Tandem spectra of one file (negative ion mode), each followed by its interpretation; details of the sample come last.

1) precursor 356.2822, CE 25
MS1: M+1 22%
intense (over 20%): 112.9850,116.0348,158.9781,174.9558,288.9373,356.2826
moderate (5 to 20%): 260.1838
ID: No confident match or formula. Retention time: 2.4 min.

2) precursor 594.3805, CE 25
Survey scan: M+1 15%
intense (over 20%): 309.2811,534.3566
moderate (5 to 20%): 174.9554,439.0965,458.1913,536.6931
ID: Level 3: LPC 20:1 | C28H56NO7P | [M+HCOO]-. Retention time: 2.5 min.
Peaks:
  534.3566: C27H53NO7P-
  309.2811: C20H37O2-

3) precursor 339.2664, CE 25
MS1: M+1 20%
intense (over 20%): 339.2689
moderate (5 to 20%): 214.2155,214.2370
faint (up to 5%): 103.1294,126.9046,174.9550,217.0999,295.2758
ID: Unassigned. Retention time: 2.6 min.

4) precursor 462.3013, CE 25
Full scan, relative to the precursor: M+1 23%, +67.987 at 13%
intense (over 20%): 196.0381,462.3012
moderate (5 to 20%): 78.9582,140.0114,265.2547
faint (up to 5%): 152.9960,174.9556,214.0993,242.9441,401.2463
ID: The ion is C23H45NO6P-. Estimated probability 0.99. Retention time: 2.4 min.
Peaks:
  462.3012: C23H45NO6P- precursor
  401.2463: C21H38O5P-
  265.2547: C18H33O-
  196.0381: C5H11NO5P-
  140.0114: C2H7NO4P-

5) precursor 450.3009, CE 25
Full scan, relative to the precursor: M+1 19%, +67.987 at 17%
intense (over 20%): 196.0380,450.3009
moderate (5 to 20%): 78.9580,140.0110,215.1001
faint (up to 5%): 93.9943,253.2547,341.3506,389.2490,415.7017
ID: The ion is C22H45NO6P-. Class: Glycerophospholipids. Estimated probability 1.00. Retention time: 2.6 min.
Peaks:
  450.3009: C22H45NO6P- precursor
  253.2547: C17H33O-
  196.0380: C5H11NO5P-
  93.9943: C4NO2-

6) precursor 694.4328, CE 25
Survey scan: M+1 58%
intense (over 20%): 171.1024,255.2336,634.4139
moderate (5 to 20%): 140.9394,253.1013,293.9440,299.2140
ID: [M+HCOO]- of PC 25:1;O, C33H64NO9P. Estimated probability 0.96. Retention time: 2.6 min.
Peaks:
  255.2336: C16H31O2-
  253.1013: C13H18O3P-
  171.1024: C9H15O3-

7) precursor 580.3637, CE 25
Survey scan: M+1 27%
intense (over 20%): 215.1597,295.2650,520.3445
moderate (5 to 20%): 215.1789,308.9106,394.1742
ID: Lipid: LPC 19:1 (C27H54NO7P, [M+HCOO]-). Retention time: 2.4 min.
Peaks:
  295.2650: C19H35O2-

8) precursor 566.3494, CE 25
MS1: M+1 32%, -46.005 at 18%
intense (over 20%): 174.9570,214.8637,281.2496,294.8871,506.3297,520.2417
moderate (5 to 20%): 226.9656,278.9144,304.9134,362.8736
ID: Level 3: LPC 18:1 | C26H52NO7P | [M+HCOO]-. Retention time: 2.4 min.
Peaks:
  281.2496: C18H33O2-

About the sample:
Species: Homo sapiens
Acquired on: ABI Sciex 6600 TripleTOF
Preparation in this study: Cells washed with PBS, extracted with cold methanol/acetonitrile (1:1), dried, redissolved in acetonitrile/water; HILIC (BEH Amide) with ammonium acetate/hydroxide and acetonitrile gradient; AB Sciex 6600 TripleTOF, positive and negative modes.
Material: Cultured cells
Strain: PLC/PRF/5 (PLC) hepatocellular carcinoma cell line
Genotype: circLARP2 knockout
Sample: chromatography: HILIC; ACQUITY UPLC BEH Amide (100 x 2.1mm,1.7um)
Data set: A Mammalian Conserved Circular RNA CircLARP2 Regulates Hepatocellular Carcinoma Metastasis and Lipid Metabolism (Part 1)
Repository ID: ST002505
